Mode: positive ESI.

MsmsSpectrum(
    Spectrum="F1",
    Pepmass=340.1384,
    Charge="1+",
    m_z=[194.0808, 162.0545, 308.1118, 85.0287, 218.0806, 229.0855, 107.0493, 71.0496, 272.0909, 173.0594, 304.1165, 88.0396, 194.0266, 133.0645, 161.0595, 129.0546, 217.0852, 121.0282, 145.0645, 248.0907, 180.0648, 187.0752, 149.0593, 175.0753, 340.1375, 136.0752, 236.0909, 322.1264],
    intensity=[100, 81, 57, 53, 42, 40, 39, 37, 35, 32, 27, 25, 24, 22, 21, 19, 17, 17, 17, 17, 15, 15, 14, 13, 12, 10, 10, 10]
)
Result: Ion formula C16H22NO7+; adduct and structure open. (p = 0.97). CE 25.
Fragment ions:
- m/z 340.1375 C16H22NO7+ (precursor)
- m/z 272.0909 C15H14NO4+ loss of CH8O3
- m/z 236.0909 C12H14NO4+ loss of C4H8O3
- m/z 229.0855 C14H13O3+ loss of C2H9NO4
- m/z 218.0806 C12H12NO3+ loss of C4H10O4
- m/z 217.0852 C13H13O3+ loss of C3H9NO4
- m/z 194.0808 C10H12NO3+ loss of C6H10O4
- m/z 187.0752 C12H11O2+ loss of C4H11NO5
- m/z 180.0648 C9H10NO3+ loss of C7H12O4
- m/z 175.0753 C11H11O2+ loss of C5H11NO5
- m/z 173.0594 C11H9O2+ loss of C5H13NO5
- m/z 162.0545 C9H8NO2+ loss of C7H14O5
- m/z 161.0595 C10H9O2+ loss of C6H13NO5
- m/z 149.0593 C9H9O2+ loss of C7H13NO5
- m/z 145.0645 C10H9O+ loss of C6H13NO6
- m/z 136.0752 C8H10NO+
- m/z 133.0645 C9H9O+
- m/z 129.0546 C6H9O3+
- m/z 121.0282 C7H5O2+
- m/z 107.0493 C7H7O+
- m/z 88.0396 C3H6NO2+
- m/z 85.0287 C4H5O2+
- m/z 71.0496 C4H7O+

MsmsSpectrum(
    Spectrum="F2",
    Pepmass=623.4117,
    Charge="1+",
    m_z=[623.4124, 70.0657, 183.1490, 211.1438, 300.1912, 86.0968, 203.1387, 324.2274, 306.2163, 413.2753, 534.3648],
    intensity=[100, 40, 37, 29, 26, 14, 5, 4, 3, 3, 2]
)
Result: C31H55N6O7+; most likely C31H54N6O7 as [M+H]+. No structure assigned. (p = 0.92). CE 25.
Fragment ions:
- m/z 623.4124 C31H55N6O7+ (precursor)
- m/z 534.3648 C28H48N5O5+ loss of C3H7NO2
- m/z 413.2753 C20H37N4O5+
- m/z 300.1912 C14H26N3O4+
- m/z 211.1438 C11H19N2O2+
- m/z 203.1387 C9H19N2O3+
- m/z 183.1490 C10H19N2O+
- m/z 86.0968 C5H12N+
- m/z 70.0657 C4H8N+

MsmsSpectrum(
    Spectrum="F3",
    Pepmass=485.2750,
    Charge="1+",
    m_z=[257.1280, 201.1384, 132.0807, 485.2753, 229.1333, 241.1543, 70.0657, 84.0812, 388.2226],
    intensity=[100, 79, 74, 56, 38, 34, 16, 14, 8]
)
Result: C26H37N4O5+; most likely C26H36N4O5 as [M+H]+. No structure assigned. Class: Carboxylic acids and derivatives. (p = 0.93). CE 25.
Fragment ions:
- m/z 485.2753 C26H37N4O5+ (precursor)
- m/z 388.2226 C21H30N3O4+ loss of C5H7NO
- m/z 257.1280 C15H17N2O2+
- m/z 241.1543 C12H21N2O3+
- m/z 229.1333 C14H17N2O+
- m/z 201.1384 C13H17N2+
- m/z 132.0807 C9H10N+
- m/z 84.0812 C5H10N+
- m/z 70.0657 C4H8N+

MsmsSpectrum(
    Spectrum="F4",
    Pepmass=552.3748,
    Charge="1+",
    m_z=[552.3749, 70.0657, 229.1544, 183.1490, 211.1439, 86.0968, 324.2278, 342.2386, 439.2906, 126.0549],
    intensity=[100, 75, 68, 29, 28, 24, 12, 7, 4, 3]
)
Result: C28H50N5O6+; most likely C28H49N5O6 as [M+H]+. No structure assigned. Class: Carboxylic acids and derivatives. (p = 0.99). CE 25.
Ranked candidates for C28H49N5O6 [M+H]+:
- 0.22 CC(C)CC(N)C(=O)N1CCCC1C(=O)NC(CC(C)C)C(=O)N1CCCC1C(=O)NC(CC(C)C)C(=O)O
- 0.14 CCC(C)C(N)C(=O)N1CCCC1C(=O)NC(C(=O)N1CCCC1C(=O)NC(C(=O)O)C(C)CC)C(C)CC (in silico)
- 0.64 other
Fragment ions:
- m/z 552.3749 C28H50N5O6+ (precursor)
- m/z 439.2906 C22H39N4O5+ loss of C6H11NO
- m/z 342.2386 C17H32N3O4+
- m/z 324.2278 C17H30N3O3+
- m/z 229.1544 C11H21N2O3+
- m/z 211.1439 C11H19N2O2+
- m/z 183.1490 C10H19N2O+
- m/z 126.0549 C6H8NO2+
- m/z 86.0968 C5H12N+
- m/z 70.0657 C4H8N+

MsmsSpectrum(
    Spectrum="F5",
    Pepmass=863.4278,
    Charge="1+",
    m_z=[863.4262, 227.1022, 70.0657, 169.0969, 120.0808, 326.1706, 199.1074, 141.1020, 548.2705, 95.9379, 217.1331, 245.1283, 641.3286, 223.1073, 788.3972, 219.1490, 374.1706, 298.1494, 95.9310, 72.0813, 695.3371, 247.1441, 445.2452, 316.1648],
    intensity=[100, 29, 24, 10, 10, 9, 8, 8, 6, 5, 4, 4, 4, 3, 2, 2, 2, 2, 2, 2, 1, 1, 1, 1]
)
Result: C43H59N8O11+; most likely C43H58N8O11 as [M+H]+. No structure assigned. Class: Polypeptides. (p = 0.93). CE 25.
Fragment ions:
- m/z 863.4262 C43H59N8O11+ (precursor)
- m/z 788.3972 C41H54N7O9+ loss of C2H5NO2
- m/z 695.3371 C30H47N8O11+ loss of C13H12
- m/z 641.3286 C32H45N6O8+
- m/z 374.1706 C19H24N3O5+
- m/z 326.1706 C15H24N3O5+
- m/z 298.1494 C11H24NO8+
- m/z 247.1441 C14H19N2O2+
- m/z 245.1283 C14H17N2O2+
- m/z 227.1022 C10H15N2O4+
- m/z 223.1073 C11H15N2O3+
- m/z 219.1490 C13H19N2O+
- m/z 217.1331 C13H17N2O+
- m/z 199.1074 C9H15N2O3+
- m/z 169.0969 C8H13N2O2+
- m/z 141.1020 C7H13N2O+
- m/z 120.0808 C8H10N+
- m/z 72.0813 C4H10N+
- m/z 70.0657 C4H8N+

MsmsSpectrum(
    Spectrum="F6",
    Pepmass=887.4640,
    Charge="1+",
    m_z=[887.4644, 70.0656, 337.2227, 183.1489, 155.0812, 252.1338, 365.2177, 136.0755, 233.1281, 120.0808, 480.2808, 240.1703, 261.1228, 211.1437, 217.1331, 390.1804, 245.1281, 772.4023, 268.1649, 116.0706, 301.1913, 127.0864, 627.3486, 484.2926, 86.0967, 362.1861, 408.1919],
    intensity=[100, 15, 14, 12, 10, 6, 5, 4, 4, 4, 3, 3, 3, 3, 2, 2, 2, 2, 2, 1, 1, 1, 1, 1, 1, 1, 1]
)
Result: C46H63N8O10+; most likely C46H62N8O10 as [M+H]+. No structure assigned. Class: Carboxylic acids and derivatives. (p = 0.96). CE 25.
Ranked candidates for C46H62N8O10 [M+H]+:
- 0.49 CCC(C)C(NC(=O)C1CCCN1C(=O)CNC(=O)C1CCCN1C(=O)C(Cc1ccccc1)NC(=O)C1CCCN1C(=O)C(N)Cc1ccc(O)cc1)C(=O)N1CCCC1C(=O)O
- 0.04 CC(C)CC(NC(=O)C1CCCN1C(=O)CNC(=O)C1CCCN1C(=O)C(Cc1ccccc1)NC(=O)C1CCCN1C(=O)C(N)Cc1ccc(O)cc1)C(=O)N1CCCC1C(=O)O (in silico)
- 0.47 other
Fragment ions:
- m/z 887.4644 C46H63N8O10+ (precursor)
- m/z 772.4023 C41H54N7O8+ loss of C5H9NO2
- m/z 484.2926 C26H38N5O4+
- m/z 408.1919 C23H26N3O4+
- m/z 362.1861 C22H24N3O2+
- m/z 301.1913 C18H25N2O2+
- m/z 268.1649 C13H22N3O3+
- m/z 261.1228 C14H17N2O3+
- m/z 252.1338 C12H18N3O3+
- m/z 245.1281 C14H17N2O2+
- m/z 240.1703 C12H22N3O2+
- m/z 233.1281 C13H17N2O2+
- m/z 217.1331 C13H17N2O+
- m/z 211.1437 C11H19N2O2+
- m/z 183.1489 C10H19N2O+
- m/z 155.0812 C7H11N2O2+
- m/z 136.0755 C8H10NO+
- m/z 127.0864 C6H11N2O+
- m/z 120.0808 C8H10N+
- m/z 116.0706 C5H10NO2+
- m/z 86.0967 C5H12N+
- m/z 70.0656 C4H8N+

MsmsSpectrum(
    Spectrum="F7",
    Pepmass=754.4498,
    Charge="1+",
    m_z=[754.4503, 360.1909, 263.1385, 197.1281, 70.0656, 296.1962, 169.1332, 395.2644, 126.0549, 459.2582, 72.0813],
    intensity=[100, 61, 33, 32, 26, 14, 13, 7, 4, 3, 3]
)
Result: C39H60N7O8+; most likely C39H59N7O8 as [M+H]+. No structure assigned. Class: Polypeptides. (p = 0.98). CE 25.
Ranked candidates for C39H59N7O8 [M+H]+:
- 0.08 CC(C)C(NC(=O)C1CCCN1)C(=O)NC(C(=O)NC(C(=O)N1CCCC1C(=O)N1CCCC1C(=O)NC(Cc1ccccc1)C(=O)O)C(C)C)C(C)C (in silico)
- 0.04 CC(C)C(N)C(=O)N1CCCC1C(=O)NC(C(=O)NC(C(=O)N1CCCC1C(=O)N1CCCC1C(=O)NC(Cc1ccccc1)C(=O)O)C(C)C)C(C)C (in silico)
- 0.88 other
Fragment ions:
- m/z 754.4503 C39H60N7O8+ (precursor)
- m/z 296.1962 C15H26N3O3+
- m/z 263.1385 C14H19N2O3+
- m/z 197.1281 C10H17N2O2+
- m/z 169.1332 C9H17N2O+
- m/z 126.0549 C6H8NO2+
- m/z 72.0813 C4H10N+
- m/z 70.0656 C4H8N+

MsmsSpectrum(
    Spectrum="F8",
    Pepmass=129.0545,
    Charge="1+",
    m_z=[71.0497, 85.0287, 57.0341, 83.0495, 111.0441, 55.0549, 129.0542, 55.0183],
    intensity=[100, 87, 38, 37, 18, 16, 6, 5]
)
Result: Ion formula C6H9O3+; adduct and structure open. (p = 1.00). CE 25.
Fragment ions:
- m/z 129.0542 C6H9O3+ (precursor)
- m/z 111.0441 C6H7O2+ loss of H2O
- m/z 85.0287 C4H5O2+ loss of C2H4O
- m/z 83.0495 C5H7O+ loss of CH2O2
- m/z 71.0497 C4H7O+ loss of C2H2O2
- m/z 57.0341 C3H5O+ loss of C3H4O2
- m/z 55.0549 C4H7+ loss of C2H2O3
- m/z 55.0183 C3H3O+ loss of C3H6O2

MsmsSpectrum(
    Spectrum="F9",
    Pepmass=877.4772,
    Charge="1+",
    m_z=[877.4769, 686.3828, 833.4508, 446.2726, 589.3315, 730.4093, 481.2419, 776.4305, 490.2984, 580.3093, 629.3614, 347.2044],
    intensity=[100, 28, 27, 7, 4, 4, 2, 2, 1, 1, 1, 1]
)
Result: C43H66N8NaO10+; most likely C43H66N8O10 as [M+Na]+. No structure assigned. Class: Polypeptides. (p = 0.93). CE 25.
Ranked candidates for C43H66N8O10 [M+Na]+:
- 0.48 CC(C)C(NC(=O)C(NC(=O)C1CCCN1C(=O)C(N)C(C)O)C(C)C)C(=O)NC(C(=O)N1CCCC1C(=O)N1CCCC1C(=O)NC(Cc1ccccc1)C(=O)O)C(C)C
- 0.52 other
Fragment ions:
- m/z 877.4769 C43H66N8NaO10+ (precursor)
- m/z 776.4305 C39H59N7NaO8+ loss of C4H7NO2
- m/z 730.4093 C34H57N7NaO9+ loss of C9H9NO

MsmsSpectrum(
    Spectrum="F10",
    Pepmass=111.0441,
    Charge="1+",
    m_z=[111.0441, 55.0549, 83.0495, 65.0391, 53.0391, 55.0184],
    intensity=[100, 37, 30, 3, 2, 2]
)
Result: Ion formula C6H7O2+; adduct and structure open. (p = 1.00). CE 25.
Fragment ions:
- m/z 111.0441 C6H7O2+ (precursor)
- m/z 83.0495 C5H7O+ loss of CO
- m/z 65.0391 C5H5+ loss of CH2O2
- m/z 55.0549 C4H7+ loss of C2O2
- m/z 55.0184 C3H3O+ loss of C3H4O
- m/z 53.0391 C4H5+ loss of C2H2O2

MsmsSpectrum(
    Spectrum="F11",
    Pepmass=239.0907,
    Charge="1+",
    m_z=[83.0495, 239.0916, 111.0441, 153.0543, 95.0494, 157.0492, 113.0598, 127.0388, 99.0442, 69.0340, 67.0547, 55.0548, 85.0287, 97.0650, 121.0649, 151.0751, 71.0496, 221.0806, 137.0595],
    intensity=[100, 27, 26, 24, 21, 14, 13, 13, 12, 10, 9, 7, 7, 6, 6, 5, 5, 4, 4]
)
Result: Ion formula C12H15O5+; adduct and structure open. (p = 0.96). CE 25.
Fragment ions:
- m/z 239.0916 C12H15O5+ (precursor)
- m/z 221.0806 C12H13O4+ loss of H2O
- m/z 157.0492 C7H9O4+ loss of C5H6O
- m/z 153.0543 C8H9O3+ loss of C4H6O2
- m/z 151.0751 C9H11O2+ loss of C3H4O3
- m/z 137.0595 C8H9O2+ loss of C4H6O3
- m/z 127.0388 C6H7O3+ loss of C6H8O2
- m/z 121.0649 C8H9O+ loss of C4H6O4
- m/z 113.0598 C6H9O2+ loss of C6H6O3
- m/z 111.0441 C6H7O2+ loss of C6H8O3
- m/z 99.0442 C5H7O2+ loss of C7H8O3
- m/z 97.0650 C6H9O+ loss of C6H6O4
- m/z 95.0494 C6H7O+ loss of C6H8O4
- m/z 85.0287 C4H5O2+ loss of C8H10O3
- m/z 83.0495 C5H7O+ loss of C7H8O4
- m/z 71.0496 C4H7O+ loss of C8H8O4
- m/z 69.0340 C4H5O+ loss of C8H10O4
- m/z 67.0547 C5H7+ loss of C7H8O5
- m/z 55.0548 C4H7+ loss of C8H8O5

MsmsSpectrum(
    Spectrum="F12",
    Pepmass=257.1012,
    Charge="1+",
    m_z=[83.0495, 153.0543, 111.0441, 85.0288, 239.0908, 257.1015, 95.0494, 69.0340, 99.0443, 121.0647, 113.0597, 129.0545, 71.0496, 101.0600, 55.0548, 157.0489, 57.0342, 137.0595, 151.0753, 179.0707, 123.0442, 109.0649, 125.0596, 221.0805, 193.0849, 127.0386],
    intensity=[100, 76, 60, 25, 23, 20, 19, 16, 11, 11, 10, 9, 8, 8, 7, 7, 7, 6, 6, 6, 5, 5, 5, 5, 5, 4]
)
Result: Ion formula C12H17O6+; adduct and structure open. Another ion of the same compound would help confirm this. (p = 0.94). CE 25.
Fragment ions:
- m/z 257.1015 C12H17O6+ (precursor)
- m/z 239.0908 C12H15O5+ loss of H2O
- m/z 221.0805 C12H13O4+ loss of 2 H2O
- m/z 179.0707 C10H11O3+ loss of C2H6O3
- m/z 157.0489 C7H9O4+ loss of C5H8O2
- m/z 153.0543 C8H9O3+ loss of C4H8O3
- m/z 151.0753 C9H11O2+ loss of C3H6O4
- m/z 137.0595 C8H9O2+ loss of C4H8O4
- m/z 129.0545 C6H9O3+ loss of C6H8O3
- m/z 127.0386 C6H7O3+ loss of C6H10O3
- m/z 125.0596 C7H9O2+ loss of C5H8O4
- m/z 123.0442 C7H7O2+ loss of C5H10O4
- m/z 121.0647 C8H9O+ loss of C4H8O5
- m/z 113.0597 C6H9O2+ loss of C6H8O4
- m/z 111.0441 C6H7O2+ loss of C6H10O4
- m/z 109.0649 C7H9O+ loss of C5H8O5
- m/z 101.0600 C5H9O2+ loss of C7H8O4
- m/z 99.0443 C5H7O2+ loss of C7H10O4
- m/z 95.0494 C6H7O+ loss of C6H10O5
- m/z 85.0288 C4H5O2+ loss of C8H12O4
- m/z 83.0495 C5H7O+ loss of C7H10O5
- m/z 71.0496 C4H7O+ loss of C8H10O5
- m/z 69.0340 C4H5O+ loss of C8H12O5
- m/z 57.0342 C3H5O+
- m/z 55.0548 C4H7+

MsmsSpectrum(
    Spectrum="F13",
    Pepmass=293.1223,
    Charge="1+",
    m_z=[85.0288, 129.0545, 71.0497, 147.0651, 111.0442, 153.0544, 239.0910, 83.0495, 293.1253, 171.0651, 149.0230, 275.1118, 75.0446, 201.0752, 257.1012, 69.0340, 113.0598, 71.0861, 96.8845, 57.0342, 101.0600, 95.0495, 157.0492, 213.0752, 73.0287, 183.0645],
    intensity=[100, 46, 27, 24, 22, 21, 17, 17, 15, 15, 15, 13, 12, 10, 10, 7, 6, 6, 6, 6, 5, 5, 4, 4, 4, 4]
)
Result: Ion formula C12H21O8+; adduct and structure open. (p = 1.00). CE 25.
Fragment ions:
- m/z 293.1253 C12H21O8+ (precursor)
- m/z 275.1118 C12H19O7+ loss of H2O
- m/z 257.1012 C12H17O6+ loss of 2 H2O
- m/z 239.0910 C12H15O5+ loss of 3 H2O
- m/z 213.0752 C10H13O5+ loss of C2H8O3
- m/z 201.0752 C9H13O5+ loss of C3H8O3
- m/z 183.0645 C9H11O4+ loss of C3H10O4
- m/z 171.0651 C8H11O4+ loss of C4H10O4
- m/z 157.0492 C7H9O4+ loss of C5H12O4
- m/z 153.0544 C8H9O3+ loss of C4H12O5
- m/z 149.0230 C8H5O3+ loss of C4H16O5
- m/z 147.0651 C6H11O4+ loss of C6H10O4
- m/z 129.0545 C6H9O3+ loss of C6H12O5
- m/z 113.0598 C6H9O2+ loss of C6H12O6
- m/z 111.0442 C6H7O2+ loss of C6H14O6
- m/z 101.0600 C5H9O2+ loss of C7H12O6
- m/z 95.0495 C6H7O+ loss of C6H14O7
- m/z 85.0288 C4H5O2+
- m/z 83.0495 C5H7O+
- m/z 75.0446 C3H7O2+
- m/z 73.0287 C3H5O2+
- m/z 71.0861 C5H11+
- m/z 71.0497 C4H7O+
- m/z 69.0340 C4H5O+
- m/z 57.0342 C3H5O+

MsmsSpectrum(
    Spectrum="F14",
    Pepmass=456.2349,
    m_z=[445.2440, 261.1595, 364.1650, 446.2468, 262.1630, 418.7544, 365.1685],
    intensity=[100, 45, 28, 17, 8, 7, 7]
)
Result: Unknown.

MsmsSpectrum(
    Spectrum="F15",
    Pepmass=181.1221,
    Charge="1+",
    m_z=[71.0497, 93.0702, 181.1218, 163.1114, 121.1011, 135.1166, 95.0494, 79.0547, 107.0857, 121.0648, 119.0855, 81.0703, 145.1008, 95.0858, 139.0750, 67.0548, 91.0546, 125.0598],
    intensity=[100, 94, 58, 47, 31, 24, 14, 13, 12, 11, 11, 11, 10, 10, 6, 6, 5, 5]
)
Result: Ion formula C11H17O2+; adduct and structure open. (p = 1.00). CE 25.
Fragment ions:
- m/z 181.1218 C11H17O2+ (precursor)
- m/z 163.1114 C11H15O+ loss of H2O
- m/z 145.1008 C11H13+ loss of 2 H2O
- m/z 139.0750 C8H11O2+ loss of C3H6
- m/z 135.1166 C10H15+ loss of CH2O2
- m/z 125.0598 C7H9O2+ loss of C4H8
- m/z 121.1011 C9H13+ loss of C2H4O2
- m/z 121.0648 C8H9O+ loss of C3H8O
- m/z 119.0855 C9H11+ loss of C2H6O2
- m/z 107.0857 C8H11+ loss of C3H6O2
- m/z 95.0858 C7H11+ loss of C4H6O2
- m/z 95.0494 C6H7O+ loss of C5H10O
- m/z 93.0702 C7H9+ loss of C4H8O2
- m/z 91.0546 C7H7+ loss of C4H10O2
- m/z 81.0703 C6H9+ loss of C5H8O2
- m/z 79.0547 C6H7+ loss of C5H10O2
- m/z 71.0497 C4H7O+ loss of C7H10O
- m/z 67.0548 C5H7+ loss of C6H10O2

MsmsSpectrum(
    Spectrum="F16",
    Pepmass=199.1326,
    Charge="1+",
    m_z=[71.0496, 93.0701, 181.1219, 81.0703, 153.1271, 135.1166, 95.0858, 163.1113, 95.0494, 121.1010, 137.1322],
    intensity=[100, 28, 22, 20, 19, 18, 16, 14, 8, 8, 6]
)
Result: Ion formula C11H19O3+; adduct and structure open. (p = 1.00). CE 25.
Fragment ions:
- m/z 181.1219 C11H17O2+ loss of H2O
- m/z 163.1113 C11H15O+ loss of 2 H2O
- m/z 153.1271 C10H17O+ loss of CH2O2
- m/z 137.1322 C10H17+ loss of CH2O3
- m/z 135.1166 C10H15+ loss of CH2O2 + H2O
- m/z 121.1010 C9H13+ loss of C2H6O3
- m/z 95.0858 C7H11+ loss of C4H8O3
- m/z 95.0494 C6H7O+ loss of C5H12O2
- m/z 93.0701 C7H9+ loss of C4H10O3
- m/z 81.0703 C6H9+ loss of C5H10O3
- m/z 71.0496 C4H7O+ loss of C7H12O2

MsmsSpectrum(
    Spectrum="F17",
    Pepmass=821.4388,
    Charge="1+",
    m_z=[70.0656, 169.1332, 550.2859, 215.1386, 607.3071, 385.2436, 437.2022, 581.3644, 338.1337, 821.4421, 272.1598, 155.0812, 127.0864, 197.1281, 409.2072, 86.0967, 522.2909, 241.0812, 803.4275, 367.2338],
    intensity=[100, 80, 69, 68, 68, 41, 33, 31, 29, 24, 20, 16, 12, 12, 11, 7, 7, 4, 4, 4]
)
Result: C38H61N8O12+; most likely C38H60N8O12 as [M+H]+. No structure assigned. Class: Polypeptides. (p = 0.93). CE 25.
Ranked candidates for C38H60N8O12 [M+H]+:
- 0.19 CC(C)CC(NC(=O)C(NC(=O)C1CCCN1C(=O)C(CCC(=O)O)NC(=O)C1CCC(=O)N1)C(C)C)C(=O)NCC(=O)N1CCCC1C(=O)NC(C(=O)O)C(C)C (in silico)
- 0.81 other
Fragment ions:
- m/z 821.4421 C38H61N8O12+ (precursor)
- m/z 607.3071 C28H43N6O9+
- m/z 522.2909 C24H44NO11+
- m/z 385.2436 C17H37O9+
- m/z 338.1337 C13H18N6O5+•
- m/z 272.1598 C12H22N3O4+
- m/z 241.0812 C10H13N2O5+
- m/z 215.1386 C10H19N2O3+
- m/z 197.1281 C10H17N2O2+
- m/z 169.1332 C9H17N2O+
- m/z 155.0812 C7H11N2O2+
- m/z 127.0864 C6H11N2O+
- m/z 86.0967 C5H12N+
- m/z 70.0656 C4H8N+

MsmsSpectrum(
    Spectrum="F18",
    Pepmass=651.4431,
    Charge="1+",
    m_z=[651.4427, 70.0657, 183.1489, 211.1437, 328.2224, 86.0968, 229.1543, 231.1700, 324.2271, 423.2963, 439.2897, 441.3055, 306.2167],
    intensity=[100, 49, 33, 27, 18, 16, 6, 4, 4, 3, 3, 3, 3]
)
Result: C33H59N6O7+; most likely C33H58N6O7 as [M+H]+. No structure assigned. (p = 0.95). CE 25.
Fragment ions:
- m/z 651.4427 C33H59N6O7+ (precursor)
- m/z 423.2963 C22H39N4O4+
- m/z 328.2224 C16H30N3O4+
- m/z 231.1700 C11H23N2O3+
- m/z 229.1543 C11H21N2O3+
- m/z 211.1437 C11H19N2O2+
- m/z 183.1489 C10H19N2O+
- m/z 86.0968 C5H12N+
- m/z 70.0657 C4H8N+

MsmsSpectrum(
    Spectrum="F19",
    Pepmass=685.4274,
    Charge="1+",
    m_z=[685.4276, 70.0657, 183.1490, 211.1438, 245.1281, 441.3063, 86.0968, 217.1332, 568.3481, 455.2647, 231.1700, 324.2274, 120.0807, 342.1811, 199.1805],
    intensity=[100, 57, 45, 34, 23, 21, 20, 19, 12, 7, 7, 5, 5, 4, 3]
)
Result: C36H57N6O7+; most likely C36H56N6O7 as [M+H]+. No structure assigned. Class: Polypeptides. (p = 0.95). CE 25.
Ranked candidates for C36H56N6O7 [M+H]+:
- 0.30 CCC(C)C(NC(=O)C(NC(=O)C1CCCN1C(=O)C(Cc1ccccc1)NC(=O)C1CCCN1)C(C)CC)C(=O)NC(C(=O)O)C(C)C
- 0.70 other
Fragment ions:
- m/z 685.4276 C36H57N6O7+ (precursor)
- m/z 568.3481 C31H46N5O5+ loss of C5H11NO2
- m/z 455.2647 C25H35N4O4+
- m/z 441.3063 C22H41N4O5+
- m/z 342.1811 C19H24N3O3+
- m/z 324.2274 C17H30N3O3+
- m/z 245.1281 C14H17N2O2+
- m/z 231.1700 C11H23N2O3+
- m/z 217.1332 C13H17N2O+
- m/z 211.1438 C11H19N2O2+
- m/z 199.1805 C11H23N2O+
- m/z 183.1490 C10H19N2O+
- m/z 120.0807 C8H10N+
- m/z 86.0968 C5H12N+
- m/z 70.0657 C4H8N+

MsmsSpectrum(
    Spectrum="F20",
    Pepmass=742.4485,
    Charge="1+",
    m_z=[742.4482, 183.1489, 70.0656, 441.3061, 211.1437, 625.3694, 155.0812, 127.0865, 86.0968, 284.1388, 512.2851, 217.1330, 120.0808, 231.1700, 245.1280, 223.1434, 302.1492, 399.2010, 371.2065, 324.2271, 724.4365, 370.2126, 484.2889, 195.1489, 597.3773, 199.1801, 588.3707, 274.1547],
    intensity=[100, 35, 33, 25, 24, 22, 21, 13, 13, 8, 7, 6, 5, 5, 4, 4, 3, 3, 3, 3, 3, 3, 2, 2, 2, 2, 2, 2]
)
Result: C38H60N7O8+; most likely C38H59N7O8 as [M+H]+. No structure assigned. Class: Polypeptides. (p = 0.98). CE 25.
Ranked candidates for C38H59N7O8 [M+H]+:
- 0.48 CCC(C)C(NC(=O)C(NC(=O)C1CCCN1C(=O)C(Cc1ccccc1)NC(=O)C1CCCN1C(=O)CN)C(C)CC)C(=O)NC(C(=O)O)C(C)C
- 0.12 CCC(C)C(NC(=O)C1CCCN1C(=O)C(Cc1ccccc1)NC(=O)C1CCCN1C(=O)CN)C(=O)NC(CC(C)C)C(=O)NC(C(=O)O)C(C)C
- 0.40 other
Fragment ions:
- m/z 742.4482 C38H60N7O8+ (precursor)
- m/z 625.3694 C33H49N6O6+ loss of C5H11NO2
- m/z 588.3707 C26H50N7O8+ loss of C12H10
- m/z 512.2851 C24H40N4O8+•
- m/z 484.2889 C21H38N7O6+
- m/z 399.2010 C20H31O8+
- m/z 371.2065 C19H31O7+
- m/z 370.2126 C21H28N3O3+
- m/z 302.1492 C16H20N3O3+
- m/z 284.1388 C16H18N3O2+
- m/z 274.1547 C15H20N3O2+
- m/z 245.1280 C14H17N2O2+
- m/z 231.1700 C11H23N2O3+
- m/z 223.1434 C12H19N2O2+
- m/z 217.1330 C13H17N2O+
- m/z 211.1437 C11H19N2O2+
- m/z 199.1801 C11H23N2O+
- m/z 195.1489 C11H19N2O+
- m/z 183.1489 C10H19N2O+
- m/z 155.0812 C7H11N2O2+
- m/z 127.0865 C6H11N2O+
- m/z 120.0808 C8H10N+
- m/z 86.0968 C5H12N+
- m/z 70.0656 C4H8N+
